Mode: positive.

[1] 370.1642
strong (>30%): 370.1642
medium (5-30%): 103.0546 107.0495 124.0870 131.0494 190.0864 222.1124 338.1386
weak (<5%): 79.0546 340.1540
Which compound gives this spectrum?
Ion formula probably C21H24NO5+. Eluted at 3.7 min.
Peak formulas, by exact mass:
79.0546: C6H7+
103.0546: C8H7+
107.0495: C7H7O+
131.0494: C9H7O+
190.0864: C11H12NO2+ (loss of C10H12O3)
222.1124: C12H16NO3+ (loss of C9H8O2)
338.1386: C20H20NO4+ (loss of CH4O)
340.1540: C20H22NO4+ (loss of CH2O)
370.1642: C21H24NO5+ precursor

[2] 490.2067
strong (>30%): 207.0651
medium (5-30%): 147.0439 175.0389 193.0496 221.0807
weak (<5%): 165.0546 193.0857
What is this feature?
Ion formula probably C25H32NO9+. Eluted at 5.1 min.
Peak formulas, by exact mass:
147.0439: C9H7O2+
175.0389: C10H7O3+
193.0496: C10H9O4+
193.0857: C11H13O3+
207.0651: C11H11O4+
221.0807: C12H13O4+

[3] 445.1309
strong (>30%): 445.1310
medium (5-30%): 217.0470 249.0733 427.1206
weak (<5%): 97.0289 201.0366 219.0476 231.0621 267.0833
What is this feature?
Likely formula C17H26O12 ([M+Na]+, ion C17H26NaO12+). Eluted at 2.8 min.
Peak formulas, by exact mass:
97.0289: C5H5O2+
201.0366: C6H10NaO6+
217.0470: C10H10NaO4+
219.0476: C6H12NaO7+
249.0733: C11H14NaO5+ (loss of C6H12O7)
427.1206: C17H24NaO11+ (loss of H2O)
445.1310: C17H26NaO12+ precursor

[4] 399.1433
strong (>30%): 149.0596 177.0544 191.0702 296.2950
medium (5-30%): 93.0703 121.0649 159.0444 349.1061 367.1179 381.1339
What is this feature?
Composition C22H23O7+; not identified further. Eluted at 5.6 min.
Peak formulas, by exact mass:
93.0703: C7H9+
121.0649: C8H9O+
149.0596: C9H9O2+
159.0444: C10H7O2+
177.0544: C10H9O3+
191.0702: C11H11O3+
367.1179: C21H19O6+ (loss of CH4O)
381.1339: C22H21O6+ (loss of H2O)

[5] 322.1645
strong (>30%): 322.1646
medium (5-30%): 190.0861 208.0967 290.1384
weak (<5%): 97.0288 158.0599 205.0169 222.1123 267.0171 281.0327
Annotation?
Ion formula probably C17H24NO5+. Eluted at 3.2 min.
Peak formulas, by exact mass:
97.0288: C5H5O2+
158.0599: C10H8NO+ (loss of C7H16O4)
190.0861: C11H12NO2+ (loss of C6H12O3)
208.0967: C11H14NO3+ (loss of C6H10O2)
222.1123: C12H16NO3+ (loss of C5H8O2)
290.1384: C16H20NO4+ (loss of CH4O)
322.1646: C17H24NO5+ precursor

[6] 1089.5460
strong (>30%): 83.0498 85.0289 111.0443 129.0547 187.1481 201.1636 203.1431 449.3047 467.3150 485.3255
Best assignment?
Composition C53H85O23+; not identified further. Eluted at 3.8 min.
Peak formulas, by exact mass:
83.0498: C5H7O+
85.0289: C4H5O2+
111.0443: C6H7O2+
129.0547: C6H9O3+
187.1481: C14H19+
201.1636: C15H21+
203.1431: C14H19O+
449.3047: C30H41O3+
467.3150: C30H43O4+
485.3255: C30H45O5+

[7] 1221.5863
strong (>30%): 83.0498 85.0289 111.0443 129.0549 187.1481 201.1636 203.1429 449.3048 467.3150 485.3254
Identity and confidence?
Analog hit: Butyroside B | CC1OC(OC2C(OC(=O)C34CCC(C)(C)CC3C3=CCC5C6(C)CC(O)C(OC7OC(CO)C(O)C(O)C7O)C(C)(CO)C6C(O)CC5(C)C3(C)CC4O)OCC(O)C2O)C(O)C(O)C1OC1OCC(O)C(OC2OCC(O)(CO)C2O)C1O | [M+H-H2O]+ | delta +14.0157 | +CH2. (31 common, 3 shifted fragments) Ion formula C58H93O27+. Treat the relationship as a lead only. Eluted at 3.8 min.
Peak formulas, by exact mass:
85.0289: C4H5O2+
111.0443: C6H7O2+
129.0549: C6H9O3+
187.1481: C14H19+
201.1636: C15H21+
203.1429: C14H19O+
449.3048: C30H41O3+
467.3150: C30H43O4+

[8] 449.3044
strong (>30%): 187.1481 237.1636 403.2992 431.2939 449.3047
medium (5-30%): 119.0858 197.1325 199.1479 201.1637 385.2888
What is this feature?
Composition C30H41O3+; not identified further. Eluted at 3.9 min.
Peak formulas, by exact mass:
119.0858: C9H11+
187.1481: C14H19+
197.1325: C15H17+
199.1479: C15H19+
201.1637: C15H21+
237.1636: C18H21+
385.2888: C29H37+ (loss of CH2O2 + H2O)
403.2992: C29H39O+ (loss of CH2O2)
449.3047: C30H41O3+ precursor

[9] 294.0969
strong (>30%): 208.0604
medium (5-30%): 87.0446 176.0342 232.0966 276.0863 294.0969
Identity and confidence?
Likely formula C14H15NO6 ([M+H]+, ion C14H16NO6+). Eluted at 3.2 min.
Peak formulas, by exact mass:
87.0446: C4H7O2+
176.0342: C9H6NO3+ (loss of C5H10O3)
208.0604: C10H10NO4+ (loss of C4H6O2)
232.0966: C13H14NO3+ (loss of CH2O3)
276.0863: C14H14NO5+ (loss of H2O)
294.0969: C14H16NO6+ precursor

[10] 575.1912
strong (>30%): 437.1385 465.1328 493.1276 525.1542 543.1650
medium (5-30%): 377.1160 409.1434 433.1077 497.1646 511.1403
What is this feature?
Likely formula C32H30O10 ([M+H]+, ion C32H31O10+). Eluted at 5.4 min.
Peak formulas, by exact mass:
409.1434: C27H21O4+ (loss of C5H10O6)
437.1385: C28H21O5+ (loss of C4H10O5)
465.1328: C29H21O6+ (loss of C3H10O4)
493.1276: C30H21O7+ (loss of C2H10O3)
511.1403: C30H23O8+ (loss of C2H8O2)
525.1542: C31H25O8+ (loss of CH6O2)
543.1650: C31H27O9+ (loss of CH4O)

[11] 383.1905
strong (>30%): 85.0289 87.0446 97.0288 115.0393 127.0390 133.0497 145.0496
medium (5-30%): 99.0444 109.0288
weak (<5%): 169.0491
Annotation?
Likely formula C16H30O10 ([M+H]+, ion C16H31O10+). Eluted at 3.0 min.
Peak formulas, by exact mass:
85.0289: C4H5O2+
87.0446: C4H7O2+
97.0288: C5H5O2+
99.0444: C5H7O2+
109.0288: C6H5O2+
115.0393: C5H7O3+
127.0390: C6H7O3+
133.0497: C5H9O4+
145.0496: C6H9O4+
169.0491: C8H9O4+

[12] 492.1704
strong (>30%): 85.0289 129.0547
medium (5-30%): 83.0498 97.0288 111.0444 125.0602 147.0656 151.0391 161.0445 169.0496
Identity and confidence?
Likely formula C20H26O13 ([M+NH4]+, ion C20H30NO13+). Eluted at 2.7 min.
Peak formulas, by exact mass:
83.0498: C5H7O+
85.0289: C4H5O2+
97.0288: C5H5O2+
111.0444: C6H7O2+
125.0602: C7H9O2+
129.0547: C6H9O3+
147.0656: C6H11O4+
151.0391: C8H7O3+
161.0445: C6H9O5+
169.0496: C8H9O4+

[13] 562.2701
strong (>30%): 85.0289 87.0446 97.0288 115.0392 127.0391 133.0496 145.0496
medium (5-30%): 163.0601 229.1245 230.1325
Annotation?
Likely formula C22H40O15 ([M+NH4]+, ion C22H44NO15+). Eluted at 3.1 min.
Peak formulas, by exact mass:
85.0289: C4H5O2+
87.0446: C4H7O2+
97.0288: C5H5O2+
115.0392: C5H7O3+
127.0391: C6H7O3+
133.0496: C5H9O4+
145.0496: C6H9O4+
163.0601: C6H11O5+

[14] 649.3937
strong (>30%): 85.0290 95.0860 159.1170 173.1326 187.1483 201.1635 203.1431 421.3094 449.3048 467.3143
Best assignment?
Likely formula C36H56O10 ([M+H]+, ion C36H57O10+). Eluted at 3.8 min.
Peak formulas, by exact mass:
85.0290: C4H5O2+
95.0860: C7H11+
159.1170: C12H15+
173.1326: C13H17+
187.1483: C14H19+
201.1635: C15H21+
203.1431: C14H19O+

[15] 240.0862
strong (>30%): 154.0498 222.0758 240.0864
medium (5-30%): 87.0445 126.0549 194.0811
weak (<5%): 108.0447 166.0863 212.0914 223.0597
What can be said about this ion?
Likely formula C11H13NO5 ([M+H]+, ion C11H14NO5+). Eluted at 2.7 min.
Peak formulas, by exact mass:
87.0445: C4H7O2+ (loss of C7H7NO3)
108.0447: C6H6NO+ (loss of C5H8O4)
126.0549: C6H8NO2+ (loss of C5H6O3)
154.0498: C7H8NO3+ (loss of C4H6O2)
166.0863: C9H12NO2+ (loss of C2H2O3)
194.0811: C10H12NO3+ (loss of CH2O2)
212.0914: C10H14NO4+ (loss of CO)
222.0758: C11H12NO4+ (loss of H2O)
223.0597: C11H11O5+ (loss of NH3)
240.0864: C11H14NO5+ precursor

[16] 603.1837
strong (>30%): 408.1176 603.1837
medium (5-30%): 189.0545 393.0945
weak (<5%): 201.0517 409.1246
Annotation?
Likely formula C31H32O11 ([M+Na]+, ion C31H32NaO11+). Class: 2-arylbenzofuran flavonoids. Eluted at 4.3 min.
Peak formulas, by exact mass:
189.0545: C11H9O3+
393.0945: C20H18NaO7+
408.1176: C21H21NaO7+•
603.1837: C31H32NaO11+ precursor
Structure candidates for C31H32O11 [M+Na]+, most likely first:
COc1cc(C(=O)C(CO)Oc2c(OC)cc(C3Oc4c(OC)cc(C=CC=O)cc4C3CO)cc2OC)ccc1O (in silico): 16%
none of these: 84%

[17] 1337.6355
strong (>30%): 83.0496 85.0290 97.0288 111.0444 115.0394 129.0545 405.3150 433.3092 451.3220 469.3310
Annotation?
Composition C63H101O30+; not identified further. Eluted at 3.9 min.
Peak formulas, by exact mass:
83.0496: C5H7O+
85.0290: C4H5O2+
97.0288: C5H5O2+
111.0444: C6H7O2+
115.0394: C5H7O3+
129.0545: C6H9O3+
405.3150: C29H41O+
451.3220: C30H43O3+
469.3310: C30H45O4+

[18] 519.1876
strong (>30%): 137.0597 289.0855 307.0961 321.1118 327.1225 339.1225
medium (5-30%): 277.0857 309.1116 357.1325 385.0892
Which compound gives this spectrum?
Composition C26H31O11+; not identified further. Eluted at 3.7 min.
Peak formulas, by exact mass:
137.0597: C8H9O2+
277.0857: C18H13O3+
307.0961: C19H15O4+
321.1118: C20H17O4+ (loss of C6H14O7)
327.1225: C19H19O5+ (loss of C7H12O6)
339.1225: C20H19O5+ (loss of C6H12O6)

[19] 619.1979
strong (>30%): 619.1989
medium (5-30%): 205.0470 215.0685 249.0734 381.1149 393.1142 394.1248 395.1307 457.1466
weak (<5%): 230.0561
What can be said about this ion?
Likely formula C28H36O14 ([M+Na]+, ion C28H36NaO14+). Eluted at 3.4 min.
Peak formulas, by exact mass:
205.0470: C9H10NaO4+
215.0685: C11H12NaO3+
230.0561: C11H11NaO4+•
249.0734: C11H14NaO5+
394.1248: C17H23NaO9+•
457.1466: C22H26NaO9+ (loss of C6H10O5)
619.1989: C28H36NaO14+ precursor

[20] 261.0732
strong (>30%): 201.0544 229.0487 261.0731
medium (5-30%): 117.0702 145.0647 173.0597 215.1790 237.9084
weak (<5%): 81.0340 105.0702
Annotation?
Likely formula C12H14O5 ([M+Na]+, ion C12H14NaO5+). Eluted at 4.0 min.
Peak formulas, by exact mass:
81.0340: C5H5O+ (loss of C7H9NaO4)
105.0702: C8H9+ (loss of C4H5NaO5)
117.0702: C9H9+ (loss of C3H5NaO5)
145.0647: C10H9O+ (loss of C2H5NaO4)
173.0597: C11H9O2+ (loss of CH5NaO3)
201.0544: C12H9O3+ (loss of H5NaO2)
261.0731: C12H14NaO5+ precursor

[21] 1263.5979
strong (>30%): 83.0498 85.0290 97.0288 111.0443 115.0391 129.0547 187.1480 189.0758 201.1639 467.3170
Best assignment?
Composition C60H95O28+; not identified further. Eluted at 3.8 min.
Peak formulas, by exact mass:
83.0498: C5H7O+
85.0290: C4H5O2+
97.0288: C5H5O2+
111.0443: C6H7O2+
115.0391: C5H7O3+
129.0547: C6H9O3+
187.1480: C14H19+
189.0758: C8H13O5+
201.1639: C15H21+
467.3170: C30H43O4+

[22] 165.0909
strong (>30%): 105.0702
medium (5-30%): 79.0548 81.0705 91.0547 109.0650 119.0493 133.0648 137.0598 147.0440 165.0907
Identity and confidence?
Composition C10H13O2+; not identified further. Eluted at 3.2 min.
Peak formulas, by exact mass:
79.0548: C6H7+ (loss of C4H6O2)
81.0705: C6H9+ (loss of C4H4O2)
91.0547: C7H7+ (loss of C3H6O2)
105.0702: C8H9+ (loss of C2H4O2)
109.0650: C7H9O+ (loss of C3H4O)
119.0493: C8H7O+ (loss of C2H6O)
133.0648: C9H9O+ (loss of CH4O)
137.0598: C8H9O2+ (loss of C2H4)
165.0907: C10H13O2+ precursor

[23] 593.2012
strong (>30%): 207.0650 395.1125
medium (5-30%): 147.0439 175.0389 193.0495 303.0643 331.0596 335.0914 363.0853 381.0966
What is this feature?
Composition C32H33O11+; not identified further. This ion alone may not settle the call. Eluted at 5.2 min.
Peak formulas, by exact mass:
147.0439: C9H7O2+
175.0389: C10H7O3+
193.0495: C10H9O4+
207.0650: C11H11O4+
335.0914: C20H15O5+
381.0966: C21H17O7+
395.1125: C22H19O7+ (loss of C10H14O4)

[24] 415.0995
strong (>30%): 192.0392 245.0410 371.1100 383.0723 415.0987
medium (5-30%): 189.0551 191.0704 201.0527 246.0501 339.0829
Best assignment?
Likely formula C19H20O9 ([M+Na]+, ion C19H20NaO9+). Eluted at 3.4 min.
Peak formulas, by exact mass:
189.0551: C11H9O3+
191.0704: C11H11O3+
192.0392: C8H9NaO4+•
201.0527: C10H10NaO3+
246.0501: C11H11NaO5+•
371.1100: C18H20NaO7+ (loss of CO2)
415.0987: C19H20NaO9+ precursor

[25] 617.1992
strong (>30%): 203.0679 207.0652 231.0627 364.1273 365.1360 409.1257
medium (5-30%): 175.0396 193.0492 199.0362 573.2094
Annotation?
Likely formula C32H34O11 ([M+Na]+, ion C32H34NaO11+). Eluted at 5.0 min.
Peak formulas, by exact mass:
175.0396: C10H7O3+
193.0492: C10H9O4+
199.0362: C10H8NaO3+
203.0679: C10H12NaO3+
207.0652: C11H11O4+
231.0627: C11H12NaO4+
365.1360: C20H22NaO5+
409.1257: C21H22NaO7+
573.2094: C31H34NaO9+ (loss of CO2)

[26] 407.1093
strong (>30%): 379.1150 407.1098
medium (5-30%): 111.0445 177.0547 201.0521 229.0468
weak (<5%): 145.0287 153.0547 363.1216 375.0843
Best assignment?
Composition C21H20NaO7+; not identified further. This ion alone may not settle the call. Eluted at 4.9 min.
Peak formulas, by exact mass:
111.0445: C6H7O2+
145.0287: C9H5O2+
153.0547: C8H9O3+
177.0547: C10H9O3+
201.0521: C10H10NaO3+
229.0468: C11H10NaO4+ (loss of C10H10O3)
363.1216: C20H20NaO5+ (loss of CO2)
375.0843: C20H16NaO6+ (loss of CH4O)
379.1150: C20H20NaO6+ (loss of CO)
407.1098: C21H20NaO7+ precursor

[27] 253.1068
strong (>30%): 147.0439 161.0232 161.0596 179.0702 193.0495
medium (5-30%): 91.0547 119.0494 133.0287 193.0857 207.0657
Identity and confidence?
Composition C13H17O5+; not identified further. Eluted at 3.1 min.
Peak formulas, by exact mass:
91.0547: C7H7+ (loss of C6H10O5)
119.0494: C8H7O+ (loss of C5H10O4)
133.0287: C8H5O2+ (loss of C5H12O3)
147.0439: C9H7O2+ (loss of C4H10O3)
161.0596: C10H9O2+ (loss of C3H8O3)
179.0702: C10H11O3+ (loss of C3H6O2)
193.0495: C10H9O4+ (loss of C3H8O)
193.0857: C11H13O3+ (loss of C2H4O2)
207.0657: C11H11O4+ (loss of C2H6O)
Structure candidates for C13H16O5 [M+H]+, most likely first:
COc1cc(C=CC=O)ccc1OC(CO)CO: 27%
none of these: 73%

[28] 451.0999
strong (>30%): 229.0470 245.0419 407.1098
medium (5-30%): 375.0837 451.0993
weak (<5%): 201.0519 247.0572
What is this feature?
Likely formula C22H20O9 ([M+Na]+, ion C22H20NaO9+). Eluted at 4.2 min.
Peak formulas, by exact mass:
229.0470: C11H10NaO4+
245.0419: C11H10NaO5+
375.0837: C20H16NaO6+ (loss of C2H4O3)
407.1098: C21H20NaO7+ (loss of CO2)
451.0993: C22H20NaO9+ precursor

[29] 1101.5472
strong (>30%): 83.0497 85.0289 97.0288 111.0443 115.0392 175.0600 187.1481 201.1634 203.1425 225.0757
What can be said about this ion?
Composition C54H85O23+; not identified further. Eluted at 3.9 min.
Peak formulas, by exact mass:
83.0497: C5H7O+
85.0289: C4H5O2+
97.0288: C5H5O2+
111.0443: C6H7O2+
115.0392: C5H7O3+
175.0600: C7H11O5+
187.1481: C14H19+
201.1634: C15H21+
203.1425: C14H19O+
225.0757: C11H13O5+

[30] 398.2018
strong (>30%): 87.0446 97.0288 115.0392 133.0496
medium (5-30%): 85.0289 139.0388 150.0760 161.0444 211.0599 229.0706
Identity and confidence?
Composition C16H32NO10+; not identified further. Eluted at 3.2 min.
Peak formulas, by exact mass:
85.0289: C4H5O2+
87.0446: C4H7O2+
97.0288: C5H5O2+
115.0392: C5H7O3+
133.0496: C5H9O4+
139.0388: C7H7O3+
150.0760: C5H12NO4+
161.0444: C6H9O5+
211.0599: C10H11O5+ (loss of C6H21NO5)

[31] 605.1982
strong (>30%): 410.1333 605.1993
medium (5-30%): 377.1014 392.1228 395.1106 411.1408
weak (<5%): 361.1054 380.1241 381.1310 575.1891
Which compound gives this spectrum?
Likely formula C31H34O11 ([M+Na]+, ion C31H34NaO11+). Eluted at 4.1 min.
Peak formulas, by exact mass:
361.1054: C20H18NaO5+
377.1014: C20H18NaO6+
381.1310: C20H22NaO6+
392.1228: C21H21NaO6+•
395.1106: C20H20NaO7+
410.1333: C21H23NaO7+•
575.1891: C30H32NaO10+ (loss of CH2O)
605.1993: C31H34NaO11+ precursor
Structure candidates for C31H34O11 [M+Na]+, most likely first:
COc1cc(C(=O)C(CO)Oc2c(OC)cc(C3Oc4c(OC)cc(C=CCO)cc4C3CO)cc2OC)ccc1O (in silico): 18%
none of these: 82%

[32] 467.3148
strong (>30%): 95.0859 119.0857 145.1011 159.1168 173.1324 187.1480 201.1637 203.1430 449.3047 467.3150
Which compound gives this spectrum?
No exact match. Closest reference: Dysolenticin B, CC(C)=CC1C=C(C2CCC3(C)C4=CCC5C(C)(C)C(=O)CCC5(C)C4CCC23C)C(=O)O1 ([M+H]+ 451.3207), shifted by +15.9949 (+O). (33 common, 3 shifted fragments) Ion C30H43O4+, neutral C30H42O4. Treat the relationship as a lead only. Eluted at 3.7 min.
Peak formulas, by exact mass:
119.0857: C9H11+
145.1011: C11H13+
159.1168: C12H15+
173.1324: C13H17+
187.1480: C14H19+
201.1637: C15H21+
203.1430: C14H19O+
449.3047: C30H41O3+ (loss of H2O)
467.3150: C30H43O4+ precursor

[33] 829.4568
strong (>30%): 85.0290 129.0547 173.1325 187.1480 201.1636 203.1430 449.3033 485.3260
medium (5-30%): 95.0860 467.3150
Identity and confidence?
Likely formula C42H68O16 ([M+H]+, ion C42H69O16+). Eluted at 3.9 min.
Peak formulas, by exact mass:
85.0290: C4H5O2+
95.0860: C7H11+
129.0547: C6H9O3+
173.1325: C13H17+
187.1480: C14H19+
201.1636: C15H21+
203.1430: C14H19O+
467.3150: C30H43O4+
485.3260: C30H45O5+

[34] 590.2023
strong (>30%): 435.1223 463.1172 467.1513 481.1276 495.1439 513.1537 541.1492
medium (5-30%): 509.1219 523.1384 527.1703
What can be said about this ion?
Likely formula C32H28O10 ([M+NH4]+, ion C32H32NO10+). Eluted at 5.4 min.
Peak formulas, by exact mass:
463.1172: C29H19O6+ (loss of C3H13NO4)
467.1513: C29H23O6+ (loss of C3H9NO4)
481.1276: C29H21O7+ (loss of C3H11NO3)
495.1439: C30H23O7+ (loss of C2H9NO3)
513.1537: C30H25O8+ (loss of C2H7NO2)
523.1384: C31H23O8+ (loss of CH9NO2)
527.1703: C31H27O8+ (loss of CH5NO2)
541.1492: C31H25O9+ (loss of CH7NO)

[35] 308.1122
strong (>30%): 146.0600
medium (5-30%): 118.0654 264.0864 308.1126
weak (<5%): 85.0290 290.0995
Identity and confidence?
Likely formula C15H17NO6 ([M+H]+, ion C15H18NO6+). Eluted at 3.0 min.
Peak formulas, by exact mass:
118.0654: C8H8N+ (loss of C7H10O6)
146.0600: C9H8NO+ (loss of C6H10O5)
264.0864: C13H14NO5+ (loss of C2H4O)
308.1126: C15H18NO6+ precursor
Structure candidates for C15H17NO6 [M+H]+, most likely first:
1-(1-b-Glucopyranosyl)-1H-indole-3-carbaldehyde, O=Cc1cn(C2OC(CO)C(O)C(O)C2O)c2ccccc12: 49%
beta-glucosyl-8-hydroxyquinoline, OCC1OC(Oc2cccc3cccnc23)C(O)C(O)C1O: 5%
none of these: 46%

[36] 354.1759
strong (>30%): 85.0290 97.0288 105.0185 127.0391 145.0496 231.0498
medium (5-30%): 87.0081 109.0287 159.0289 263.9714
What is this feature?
Likely formula C14H24O9 ([M+NH4]+, ion C14H28NO9+). Eluted at 3.4 min.
Peak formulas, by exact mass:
85.0290: C4H5O2+
87.0081: C3H3O3+
97.0288: C5H5O2+
105.0185: C3H5O4+
109.0287: C6H5O2+
127.0391: C6H7O3+
145.0496: C6H9O4+
159.0289: C6H7O5+ (loss of C8H21NO4)
Structure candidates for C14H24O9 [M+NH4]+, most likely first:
CC(C)CCOC1OC(COC(=O)CC(=O)O)C(O)C(O)C1O (in silico): 7%
CCCCCOC1OC(COC(=O)CC(=O)O)C(O)C(O)C1O (in silico): 5%
none of these: 88%

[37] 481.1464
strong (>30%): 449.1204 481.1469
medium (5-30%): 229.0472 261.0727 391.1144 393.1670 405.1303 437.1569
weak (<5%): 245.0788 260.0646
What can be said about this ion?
Likely formula C24H26O9 ([M+Na]+, ion C24H26NaO9+). Eluted at 5.4 min.
Peak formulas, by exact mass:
229.0472: C11H10NaO4+
245.0788: C12H14NaO4+
393.1670: C22H26NaO5+ (loss of C2O4)
437.1569: C23H26NaO7+ (loss of CO2)
449.1204: C23H22NaO8+ (loss of CH4O)
481.1469: C24H26NaO9+ precursor

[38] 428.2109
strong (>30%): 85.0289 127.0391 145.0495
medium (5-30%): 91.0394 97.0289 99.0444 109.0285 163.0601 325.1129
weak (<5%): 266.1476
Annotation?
Likely formula C17H30O11 ([M+NH4]+, ion C17H34NO11+). Eluted at 2.7 min.
Peak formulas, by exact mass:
85.0289: C4H5O2+
91.0394: C3H7O3+
97.0289: C5H5O2+
99.0444: C5H7O2+
109.0285: C6H5O2+
127.0391: C6H7O3+
145.0495: C6H9O4+
163.0601: C6H11O5+
325.1129: C12H21O10+ (loss of C5H13NO)
Structure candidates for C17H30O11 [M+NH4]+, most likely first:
CC(C)=CCOC1OC(COC2OC(CO)C(O)C(O)C2O)C(O)C(O)C1O: 35%
Lentztrehalose B, CC(C)=CCOC1C(CO)OC(OC2OC(CO)C(O)C(O)C2O)C(O)C1O: 3%
none of these: 62%

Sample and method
Sample origin: Stachytarpheta cayennensis
Instrument: Q Exactive
This injection: material: plant; method: C18 reverse phase, positive mode, Q Exactive; latitude and longitude as deposited: 21.63 N, 158.04 W; extract: methanol-water (4:1)
Project: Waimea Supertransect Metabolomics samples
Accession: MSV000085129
